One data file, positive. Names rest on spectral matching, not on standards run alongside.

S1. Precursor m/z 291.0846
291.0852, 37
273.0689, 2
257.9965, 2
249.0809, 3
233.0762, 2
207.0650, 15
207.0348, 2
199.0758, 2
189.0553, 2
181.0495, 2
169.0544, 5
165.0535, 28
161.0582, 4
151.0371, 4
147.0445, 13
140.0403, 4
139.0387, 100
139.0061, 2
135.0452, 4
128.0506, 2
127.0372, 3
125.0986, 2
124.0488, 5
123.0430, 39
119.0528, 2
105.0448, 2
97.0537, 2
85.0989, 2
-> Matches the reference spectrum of epicatechin. Formula C15H14O6, ion [M+H]+, structure C1(O)Cc2c(O)cc(O)cc2OC1c1ccc(O)c(O)c1. Could also be 3`,4,4`,5,7-Pentahydroxyflavan (Oc1cc(O)c2c(c1)OC(c1ccc(O)c(O)c1)CC2O). It comes off at 1.7 min.
Assigned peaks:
  123.0430 C7H7O2+
  139.0387 C7H7O3+
  147.0445 C9H7O2+
  165.0535 C9H9O3+
  181.0495 C9H9O4+
  189.0553 C11H9O3+
  207.0650 C11H11O4+ loss of C4H4O2
  291.0852 precursor

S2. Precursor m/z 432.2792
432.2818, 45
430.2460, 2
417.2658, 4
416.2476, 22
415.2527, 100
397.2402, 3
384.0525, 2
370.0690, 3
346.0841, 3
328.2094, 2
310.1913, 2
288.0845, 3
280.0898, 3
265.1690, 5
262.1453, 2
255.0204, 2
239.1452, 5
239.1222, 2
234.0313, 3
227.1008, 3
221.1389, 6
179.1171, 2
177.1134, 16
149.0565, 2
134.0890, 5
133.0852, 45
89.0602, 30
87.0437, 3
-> The ion is C18H42NO10+. It comes off at 2.4 min.
Assigned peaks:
  89.0602 C4H9O2+
  133.0852 C6H13O3+
  221.1389 C10H21O5+
  415.2527 C18H39O10+ loss of NH3
  416.2476 C17H38NO10+ loss of CH4
  432.2818 precursor

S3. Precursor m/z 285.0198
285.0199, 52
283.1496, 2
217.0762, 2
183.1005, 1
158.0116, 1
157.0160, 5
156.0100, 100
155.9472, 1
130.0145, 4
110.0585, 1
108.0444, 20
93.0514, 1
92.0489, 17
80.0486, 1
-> C10H9ClN4O2S, seen as [M+H]+. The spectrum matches Sulfachloropyridazine, Nc1ccc(S(=O)(=O)Nc2ccc(Cl)nn2)cc1 (MSI level 2). Ambiguous: Sulfaclozine (Nc1ccc(S(=O)(=O)Nc2cncc(Cl)n2)cc1) fits too. It comes off at 2.5 min.
Assigned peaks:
  92.0489 C6H6N+
  108.0444 C6H6NO+
  156.0100 C4H4N4OS+•
  285.0199 precursor

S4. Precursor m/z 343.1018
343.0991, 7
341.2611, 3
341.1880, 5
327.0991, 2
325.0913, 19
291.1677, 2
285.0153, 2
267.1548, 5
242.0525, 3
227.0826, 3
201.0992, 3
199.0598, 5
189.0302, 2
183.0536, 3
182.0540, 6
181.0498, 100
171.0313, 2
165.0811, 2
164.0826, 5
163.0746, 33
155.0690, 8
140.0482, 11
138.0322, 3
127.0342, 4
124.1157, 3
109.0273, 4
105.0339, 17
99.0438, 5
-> The ion is C15H19O9+. It comes off at 2.7 min.
Assigned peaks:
  99.0438 C5H7O2+
  105.0339 C7H5O+
  163.0746 C10H11O2+
  181.0498 C9H9O4+
  199.0598 C9H11O5+
  325.0913 C15H17O8+ loss of H2O
  343.0991 precursor

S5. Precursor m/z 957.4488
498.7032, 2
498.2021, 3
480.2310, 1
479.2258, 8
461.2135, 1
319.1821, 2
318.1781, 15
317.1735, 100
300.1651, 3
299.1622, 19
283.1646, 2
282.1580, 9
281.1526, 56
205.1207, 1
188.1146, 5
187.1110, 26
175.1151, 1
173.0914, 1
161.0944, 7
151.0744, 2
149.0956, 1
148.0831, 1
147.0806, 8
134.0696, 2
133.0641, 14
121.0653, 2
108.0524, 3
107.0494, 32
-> The ion is C50H69O18+. It comes off at 3.0 min.
Assigned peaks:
  107.0494 C7H7O+
  133.0641 C9H9O+
  147.0806 C10H11O+
  187.1110 C13H15O+
  281.1526 C19H21O2+
  299.1622 C19H23O3+
  317.1735 C19H25O4+
  479.2258 C25H35O9+
Structure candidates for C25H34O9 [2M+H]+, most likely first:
  OCC1OC(OC(CCc2ccc(O)cc2)CC(O)CCc2ccc(O)cc2)C(O)C(O)C1O, p=0.30
  not listed, p=0.70

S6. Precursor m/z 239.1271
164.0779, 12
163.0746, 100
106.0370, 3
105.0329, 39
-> C13H19O4+; most likely C13H18O4 as [M+H]+. No structure assigned. Likely class: Benzene and substituted derivatives. It comes off at 3.9 min.
Assigned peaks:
  105.0329 C7H5O+
  163.0746 C10H11O2+ loss of C3H8O2
Structure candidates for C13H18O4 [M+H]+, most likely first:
  1-(2-hydroxypropoxy)propan-2-yl benzoate, CC(O)COCC(C)OC(=O)c1ccccc1, p=0.30
  3-(3-hydroxypropoxy)propyl benzoate, O=C(OCCCOCCCO)c1ccccc1, p=0.12
  2-(2-hydroxypropoxy)propyl benzoate, CC(O)COC(C)COC(=O)c1ccccc1, p=0.06
  1-(1-hydroxypropan-2-yloxy)propan-2-yl benzoate, CC(CO)OCC(C)OC(=O)c1ccccc1, p=0.06
  2-(1-hydroxypropan-2-yloxy)propyl benzoate, CC(CO)OC(C)COC(=O)c1ccccc1, p=0.03
  not listed, p=0.43

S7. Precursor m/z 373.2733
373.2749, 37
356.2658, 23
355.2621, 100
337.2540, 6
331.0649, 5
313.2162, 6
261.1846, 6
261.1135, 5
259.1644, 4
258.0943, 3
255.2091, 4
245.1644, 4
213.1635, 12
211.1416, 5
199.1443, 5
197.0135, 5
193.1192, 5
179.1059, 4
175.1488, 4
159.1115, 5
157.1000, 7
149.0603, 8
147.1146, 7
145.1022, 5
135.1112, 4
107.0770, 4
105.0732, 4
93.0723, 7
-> The ion is C24H37O3+. It comes off at 3.9 min.
Assigned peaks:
  149.0603 C9H9O2+
  175.1488 C13H19+
  213.1635 C16H21+
  255.2091 C19H27+
  261.1846 C17H25O2+
  313.2162 C21H29O2+ loss of C3H8O
  337.2540 C24H33O+ loss of 2 H2O
  355.2621 C24H35O2+ loss of H2O
  373.2749 precursor

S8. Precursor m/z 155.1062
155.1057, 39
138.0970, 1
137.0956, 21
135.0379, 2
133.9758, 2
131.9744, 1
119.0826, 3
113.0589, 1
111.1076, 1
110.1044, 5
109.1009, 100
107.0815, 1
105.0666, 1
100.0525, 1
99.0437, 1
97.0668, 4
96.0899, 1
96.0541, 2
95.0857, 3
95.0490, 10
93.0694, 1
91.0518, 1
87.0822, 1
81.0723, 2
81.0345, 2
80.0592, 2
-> C9H15O2+; most likely C9H14O2 as [M+H]+. No structure assigned. It comes off at 4.2 min.
Assigned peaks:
  95.0490 C6H7O+ loss of C3H8O
  109.1009 C8H13+ loss of CH2O2
  137.0956 C9H13O+ loss of H2O
  155.1057 precursor
Structure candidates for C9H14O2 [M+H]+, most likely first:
  2-nonen-4-olide, CCCCCC1C=CC(=O)O1, p=0.43
  2-butan-2-yl-2,3-dihydropyran-6-one, CCC(C)C1CC=CC(=O)O1, p=0.05
  2-butyl-3-methyl-2H-furan-5-one, CCCCC1OC(=O)C=C1C, p=0.03
  not listed, p=0.49

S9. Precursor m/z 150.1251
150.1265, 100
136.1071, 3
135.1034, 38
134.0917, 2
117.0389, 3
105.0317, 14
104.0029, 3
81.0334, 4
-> The ion is C10H16N+. It comes off at 4.4 min.
Assigned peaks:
  135.1034 C9H13N+•
  150.1265 precursor

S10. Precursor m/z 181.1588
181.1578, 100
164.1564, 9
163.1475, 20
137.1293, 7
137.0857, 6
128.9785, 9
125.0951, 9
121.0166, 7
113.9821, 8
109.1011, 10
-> The ion is C12H21O+. It comes off at 5.1 min.
Assigned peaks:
  109.1011 C8H13+ loss of C4H8O
  125.0951 C8H13O+ loss of C4H8
  163.1475 C12H19+ loss of H2O
  181.1578 precursor
Structure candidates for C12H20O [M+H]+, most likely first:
  5-ethyl-2,3,4,5-tetramethylcyclohex-2-en-1-one, CCC1(C)CC(=O)C(C)=C(C)C1C, p=0.14
  5-ethyl-3,4,5,6-tetramethylcyclohex-2-en-1-one, CCC1(C)C(C)C(=O)C=C(C)C1C, p=0.07
  2,6,6-trimethyl-1-oxaspiro[4.5]dec-9-ene, CC1CCC2(C=CCCC2(C)C)O1, p=0.05
  2,3-diethyl-4,4-dimethylcyclohex-2-en-1-one, CCC1=C(CC)C(C)(C)CCC1=O, p=0.04
  not listed, p=0.70

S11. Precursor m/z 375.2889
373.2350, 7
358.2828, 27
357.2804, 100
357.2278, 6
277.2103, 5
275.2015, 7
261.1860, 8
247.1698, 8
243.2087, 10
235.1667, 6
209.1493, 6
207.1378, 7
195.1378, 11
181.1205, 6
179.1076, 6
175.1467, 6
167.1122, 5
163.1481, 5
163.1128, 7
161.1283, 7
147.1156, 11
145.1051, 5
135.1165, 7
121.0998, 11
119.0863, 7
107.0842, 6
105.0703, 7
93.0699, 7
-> The ion is C24H39O3+. It comes off at 5.2 min.
Assigned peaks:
  93.0699 C7H9+
  105.0703 C8H9+
  119.0863 C9H11+
  135.1165 C10H15+
  147.1156 C11H15+
  163.1481 C12H19+
  195.1378 C12H19O2+
  207.1378 C13H19O2+
  247.1698 C16H23O2+
  261.1860 C17H25O2+
  275.2015 C18H27O2+
  357.2804 C24H37O2+ loss of H2O

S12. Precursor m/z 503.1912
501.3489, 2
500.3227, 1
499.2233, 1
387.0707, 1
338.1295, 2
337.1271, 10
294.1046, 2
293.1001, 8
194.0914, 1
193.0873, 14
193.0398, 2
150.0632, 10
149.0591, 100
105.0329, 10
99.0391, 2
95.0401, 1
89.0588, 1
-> C26H31O10+; most likely C26H30O10 as [M+H]+. No structure assigned. It comes off at 5.4 min.
Assigned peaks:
  105.0329 C7H5O+
  149.0591 C9H9O2+
  293.1001 C15H17O6+
  337.1271 C17H21O7+
Structure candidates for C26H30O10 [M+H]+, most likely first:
  O=C(CCC(=O)OCCOCCOC(=O)c1ccccc1)OCCOCCOC(=O)c1ccccc1 (in silico), p=0.22
  not listed, p=0.78

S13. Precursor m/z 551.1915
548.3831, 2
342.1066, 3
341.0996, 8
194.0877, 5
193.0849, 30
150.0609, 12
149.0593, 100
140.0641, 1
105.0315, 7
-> C30H31O10+; most likely C30H30O10 as [M+H]+. No structure assigned. It comes off at 5.9 min.
Assigned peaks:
  149.0593 C9H9O2+
  193.0849 C11H13O3+
  341.0996 C19H17O6+
Structure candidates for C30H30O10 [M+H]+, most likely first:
  O=C(OCCOCCOC(=O)c1ccccc1C(=O)OCCOCCOC(=O)c1ccccc1)c1ccccc1 (in silico), p=0.22
  not listed, p=0.78

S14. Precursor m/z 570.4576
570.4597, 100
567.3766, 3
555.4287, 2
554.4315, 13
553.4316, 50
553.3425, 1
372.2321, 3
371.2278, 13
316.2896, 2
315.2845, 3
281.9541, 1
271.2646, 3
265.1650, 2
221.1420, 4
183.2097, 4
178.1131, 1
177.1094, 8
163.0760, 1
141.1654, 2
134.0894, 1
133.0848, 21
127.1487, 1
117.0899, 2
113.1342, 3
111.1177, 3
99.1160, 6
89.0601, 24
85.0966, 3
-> C29H64NO9+; most likely C29H60O9 as [M+NH4]+. No structure assigned. It comes off at 6.7 min.
Assigned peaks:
  89.0601 C4H9O2+
  99.1160 C7H15+
  117.0899 C6H13O2+
  133.0848 C6H13O3+
  183.2097 C13H27+
  371.2278 C16H35O9+
  553.4316 C29H61O9+ loss of NH3
  570.4597 precursor
Structure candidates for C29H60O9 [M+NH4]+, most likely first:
  CCCCCCCCCCCCCOCCOCCOCCOCCOCCOCCOCCOCCO, p=0.33
  CC(C)CCCCCCCCCCOCCOCCOCCOCCOCCOCCOCCOCCO, p=0.07
  not listed, p=0.60

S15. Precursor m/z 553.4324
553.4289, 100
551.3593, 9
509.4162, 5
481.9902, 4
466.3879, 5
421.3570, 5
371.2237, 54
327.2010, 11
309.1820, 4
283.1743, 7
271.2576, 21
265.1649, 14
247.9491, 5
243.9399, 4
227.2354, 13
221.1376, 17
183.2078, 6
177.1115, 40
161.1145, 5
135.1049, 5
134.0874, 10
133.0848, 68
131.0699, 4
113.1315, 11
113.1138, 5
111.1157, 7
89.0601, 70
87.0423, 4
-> C29H61O9+; most likely C29H60O9 as [M+H]+. No structure assigned. It comes off at 6.7 min.
Assigned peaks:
  89.0601 C4H9O2+
  111.1157 C8H15+
  113.1315 C8H17+
  131.0699 C6H11O3+
  133.0848 C6H13O3+
  177.1115 C8H17O4+
  221.1376 C10H21O5+
  227.2354 C15H31O+
  265.1649 C12H25O6+
  283.1743 C12H27O7+
  327.2010 C14H31O8+
  553.4289 precursor
Structure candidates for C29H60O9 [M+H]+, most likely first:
  CCCCCCCCCCCCCOCCOCCOCCOCCOCCOCCOCCOCCO, p=0.36
  CC(C)CCCCCCCCCCOCCOCCOCCOCCOCCOCCOCCOCCO, p=0.05
  not listed, p=0.59

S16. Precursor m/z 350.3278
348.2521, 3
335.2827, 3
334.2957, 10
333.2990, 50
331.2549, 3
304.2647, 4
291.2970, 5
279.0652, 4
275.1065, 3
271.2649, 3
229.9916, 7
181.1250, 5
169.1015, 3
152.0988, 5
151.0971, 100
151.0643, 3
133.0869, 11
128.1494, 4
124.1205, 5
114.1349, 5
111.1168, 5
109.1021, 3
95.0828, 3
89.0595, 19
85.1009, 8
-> C19H44NO4+; most likely C19H40O4 as [M+NH4]+. No structure assigned. It comes off at 6.8 min.
Assigned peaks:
  85.1009 C6H13+
  111.1168 C8H15+
  151.0971 C6H15O4+
  333.2990 C19H41O4+ loss of NH3
  334.2957 C18H40NO4+ loss of CH4
Structure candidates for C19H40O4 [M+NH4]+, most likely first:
  2-[2-(2-tridecoxyethoxy)ethoxy]ethanol, CCCCCCCCCCCCCOCCOCCOCCO, p=0.50
  2-[2-[2-(11-methyldodecoxy)ethoxy]ethoxy]ethanol, CC(C)CCCCCCCCCCOCCOCCOCCO, p=0.08
  not listed, p=0.42

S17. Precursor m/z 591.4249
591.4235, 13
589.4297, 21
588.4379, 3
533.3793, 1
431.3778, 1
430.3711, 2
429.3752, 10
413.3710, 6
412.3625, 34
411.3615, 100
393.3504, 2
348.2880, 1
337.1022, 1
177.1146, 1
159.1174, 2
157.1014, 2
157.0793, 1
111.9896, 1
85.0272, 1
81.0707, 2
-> C35H59O7+; most likely C35H58O7 as [M+H]+. No structure assigned. It comes off at 7.1 min.
Assigned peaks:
  411.3615 C29H47O+
  591.4235 precursor
Structure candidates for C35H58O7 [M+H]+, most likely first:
  CCC(CCC(C)C1CCC2C3C(=O)C=C4CC(OC5OC(CO)C(O)C(O)C5O)CCC4(C)C3CCC12C)C(C)C, p=0.47
  not listed, p=0.53

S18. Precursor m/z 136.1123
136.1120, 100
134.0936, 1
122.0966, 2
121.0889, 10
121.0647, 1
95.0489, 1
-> The ion is C9H14N+. It comes off at 8.8 min.
Assigned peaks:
  121.0889 C8H11N+•
  122.0966 C8H12N+ loss of CH2
  136.1120 precursor

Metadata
Source: Homo sapiens
Instrument: maXis
Material: feces
Title: Danone fermentation study
Accession: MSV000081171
